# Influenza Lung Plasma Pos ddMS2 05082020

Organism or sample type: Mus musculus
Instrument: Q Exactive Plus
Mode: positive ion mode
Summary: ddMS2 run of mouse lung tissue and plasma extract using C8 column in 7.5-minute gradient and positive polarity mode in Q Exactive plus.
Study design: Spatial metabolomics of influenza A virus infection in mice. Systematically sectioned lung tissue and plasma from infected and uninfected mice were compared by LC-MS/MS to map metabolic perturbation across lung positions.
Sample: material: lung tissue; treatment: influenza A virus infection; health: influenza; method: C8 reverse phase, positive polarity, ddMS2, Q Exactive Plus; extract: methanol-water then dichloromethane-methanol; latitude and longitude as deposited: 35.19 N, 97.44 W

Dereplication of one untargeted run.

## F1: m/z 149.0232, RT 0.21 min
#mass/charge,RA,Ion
65.039,0.21,C5H5+ loss of C3O3
69.071,0.03,
79.055,0.09,
81.071,0.06,
91.055,0.04,
93.034,0.07,C6H5O+ loss of C2O2
93.070,0.12,
95.050,0.02,
95.086,0.03,
103.055,0.03,
107.086,0.09,
111.045,0.06,
121.029,0.34,C7H5O2+ loss of CO
121.040,0.09,
121.065,0.03,
121.101,0.04,
131.050,0.03,
149.024,1.00,C8H5O3+ precursor
Annotation: The ion is C8H5O3+.

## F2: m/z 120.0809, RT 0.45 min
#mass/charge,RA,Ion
56.050,0.07,C3H6N+ loss of C5H4
74.061,0.12,
84.045,0.01,
91.055,0.03,C7H7+ loss of CH3N
93.070,0.08,C7H9+ loss of HCN
95.050,0.01,
102.055,0.03,
102.092,0.01,
103.055,0.37,C8H7+ loss of NH3
118.065,0.01,
120.081,1.00,C8H10N+ precursor
Annotation: The ion is C8H10N+.

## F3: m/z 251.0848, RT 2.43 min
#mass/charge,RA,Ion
55.019,0.07,C3H3O+
59.050,0.07,C3H7O+
61.012,0.05,C2H5S+
71.050,0.08,C4H7O+
88.022,0.06,C3H6NS+
89.043,0.13,C4H9S+
91.055,0.04,
118.066,0.06,C8H8N+
120.081,0.79,C8H10N+
145.076,0.86,C9H9N2+
146.060,1.00,C9H8NO+
162.038,0.05,C9H8NS+ loss of C3H7NO2
175.087,0.48,C10H11N2O+ loss of C2H4OS
179.064,0.28,C9H11N2S+ loss of C3H4O2
203.118,0.61,C12H15N2O+ loss of OS
219.096,0.04,
233.075,0.37,C12H13N2OS+ loss of H2O
251.086,0.12,C12H15N2O2S+ precursor
Annotation: Level 4: C12H14N2O2S | [M+H]+.

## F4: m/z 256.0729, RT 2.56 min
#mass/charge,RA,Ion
55.055,0.79,C4H7+
59.050,0.14,C3H7O+
83.050,0.35,C5H7O+
101.060,0.52,C5H9O2+
111.044,0.26,C6H7O2+
121.029,0.38,C7H5O2+
125.015,0.08,C7H6Cl+
126.011,0.27,C6H5ClN+
128.027,0.17,C6H7ClN+
138.011,0.24,C7H5ClN+
142.078,0.14,C11H10+•
154.006,0.34,C7H5ClNO+
177.047,0.14,C11H10Cl+ loss of CH5NO3
179.044,0.14,
192.058,0.29,C11H11ClN+ loss of CH2O2 + H2O
210.068,0.55,C11H13ClNO+ loss of CH2O2
238.063,1.00,C12H13ClNO2+ loss of H2O
256.074,0.27,C12H15ClNO3+ precursor
Annotation: Likely formula C12H14ClNO3 ([M+H]+, ion C12H15ClNO3+).
Structure candidates for C12H14ClNO3 [M+H]+, most likely first: 6-(3-chloroanilino)-6-oxohexanoic acid, O=C(O)CCCCC(=O)Nc1cccc(Cl)c1, p=30%; 6-(4-chloroanilino)-6-oxohexanoic acid, O=C(O)CCCCC(=O)Nc1ccc(Cl)cc1, p=28%; something else, p=42%

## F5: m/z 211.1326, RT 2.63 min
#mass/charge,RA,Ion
57.071,0.81,C4H9+
67.055,0.17,C5H7+
69.071,0.15,C5H9+
75.045,0.13,C3H7O2+
81.071,0.27,C6H9+
85.065,0.13,C5H9O+
95.050,0.51,C6H7O+
95.086,0.28,C7H11+
107.086,0.12,C8H11+
109.102,0.21,C8H13+
111.044,0.16,C6H7O2+
123.117,1.00,C9H15+ loss of C3H4O3
133.102,0.12,C10H13+ loss of C2H6O3
137.096,0.28,C9H13O+ loss of C3H6O2
139.076,0.15,C8H11O2+ loss of C4H8O
151.112,0.22,C10H15O+ loss of C2H4O2
179.107,0.51,C11H15O2+ loss of CH4O
211.130,0.12,
Annotation: The ion is C12H19O3+.

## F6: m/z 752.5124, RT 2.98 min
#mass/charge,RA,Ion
57.071,0.68,C4H9+
67.055,0.13,C5H7+
79.055,0.10,C6H7+
86.097,0.11,
87.045,0.28,C4H7O2+
89.060,1.00,C4H9O2+
91.055,0.17,C7H7+
93.070,0.13,C7H9+
121.065,0.24,C8H9O+
131.070,0.13,C6H11O3+
133.086,0.67,C6H13O3+
147.080,0.13,C10H11O+
177.113,0.27,C8H17O4+
184.074,0.29,C9H12O4+•
233.190,0.23,C16H25O+
277.216,0.29,C18H29O2+
361.274,0.14,C23H37O3+
389.305,0.16,C25H41O3+
Annotation: Likely formula C38H70O13 ([M+NH4]+, ion C38H74NO13+).
Structure candidates for C38H70O13 [M+NH4]+, most likely first: CC(C)(C)CC(C)(C)c1ccc(OCCOCCOCCOCCOCCOCCOCCOCCOCCOCCOCCOCCO)cc1, p=48%; CCCCCCCCc1ccc(OCCOCCOCCOCCOCCOCCOCCOCCOCCOCCOCCOCCO)cc1, p=9%; something else, p=43%

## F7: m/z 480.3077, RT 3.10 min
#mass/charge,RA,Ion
55.055,0.10,C4H7+
57.071,0.07,C4H9+
62.061,0.20,C2H8NO+
67.055,0.08,C5H7+
69.071,0.18,C5H9+
81.071,0.09,C6H9+
83.086,0.12,C6H11+
86.097,0.19,C5H12N+
88.040,0.13,C3H6NO2+
95.086,0.12,C7H11+
97.102,0.07,C7H13+
98.985,0.05,H4O4P+
104.108,0.19,C5H14NO+
125.000,0.11,C2H6O4P+
155.011,0.08,C3H8O5P+
184.074,0.14,C5H15NO4P+
308.295,0.09,C20H38NO+
339.290,1.00,C21H39O3+
Annotation: The ion is C23H47NO7P+.

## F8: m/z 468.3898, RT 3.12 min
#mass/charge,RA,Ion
57.071,0.26,C4H9+
71.086,0.17,C5H11+
85.102,0.08,C6H13+
89.060,1.00,
95.086,0.05,C7H11+
98.985,0.15,
130.086,0.04,
133.086,0.44,
155.011,0.18,
177.112,0.18,
184.073,0.05,
195.123,0.05,C8H19O5+
257.248,0.04,
283.175,0.68,C12H27O7+
313.274,0.07,
314.277,0.28,
450.270,0.05,
451.363,0.13,C24H51O7+ loss of NH3
Annotation: Likely formula C24H50O7 ([M+NH4]+, ion C24H54NO7+).
Structure candidates for C24H50O7 [M+NH4]+, most likely first: Hexaethylene glycol monododecyl ether, CCCCCCCCCCCCOCCOCCOCCOCCOCCOCCO, p=46%; something else, p=54%

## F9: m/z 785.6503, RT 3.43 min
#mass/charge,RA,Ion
60.082,0.06,C3H10N+
71.074,0.03,
86.097,0.29,C5H12N+
98.985,0.03,
104.107,0.02,
125.000,0.20,C2H6O4P+
184.074,1.00,C5H15NO4P+
Annotation: [M+H]+ of SM 40:2;O2, C45H89N2O6P (rule-based lipid annotation). Sum composition; the individual chains are not resolved.

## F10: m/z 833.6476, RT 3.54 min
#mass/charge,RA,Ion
60.082,0.09,C3H10N+
67.055,0.07,C5H7+
69.070,0.03,
71.074,0.16,
79.055,0.05,C6H7+
81.070,0.05,C6H9+
86.097,0.85,C5H12N+
87.100,0.04,
91.055,0.04,C7H7+
95.086,0.04,
98.985,0.04,
104.107,0.04,
125.000,0.21,
146.982,0.31,C2H5NaO4P+
184.074,1.00,
185.077,0.10,
650.594,0.23,
774.579,0.40,C44H82NNaO6P+ loss of C3H9N
Annotation: The ion is C47H91N2NaO6P+.

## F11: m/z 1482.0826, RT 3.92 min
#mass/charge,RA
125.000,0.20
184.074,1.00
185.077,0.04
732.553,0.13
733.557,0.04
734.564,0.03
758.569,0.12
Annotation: No annotation.

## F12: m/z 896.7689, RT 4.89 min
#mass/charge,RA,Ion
67.055,0.56,C5H7+
69.071,0.23,C5H9+
79.055,0.25,C6H7+
81.071,0.68,C6H9+
83.086,0.10,C6H11+
86.097,0.10,
91.055,0.13,C7H7+
93.070,0.28,C7H9+
95.086,0.50,C7H11+
107.086,0.10,C8H11+
109.102,0.22,C8H13+
121.102,0.13,C9H13+
123.117,0.08,C9H15+
147.117,0.08,C11H15+
184.074,0.26,C9H12O4+•
597.487,0.19,C39H65O4+
599.504,1.00,C39H67O4+
601.521,0.17,C39H69O4+
Annotation: The ion is C57H102NO6+. Class: Glycerolipids.
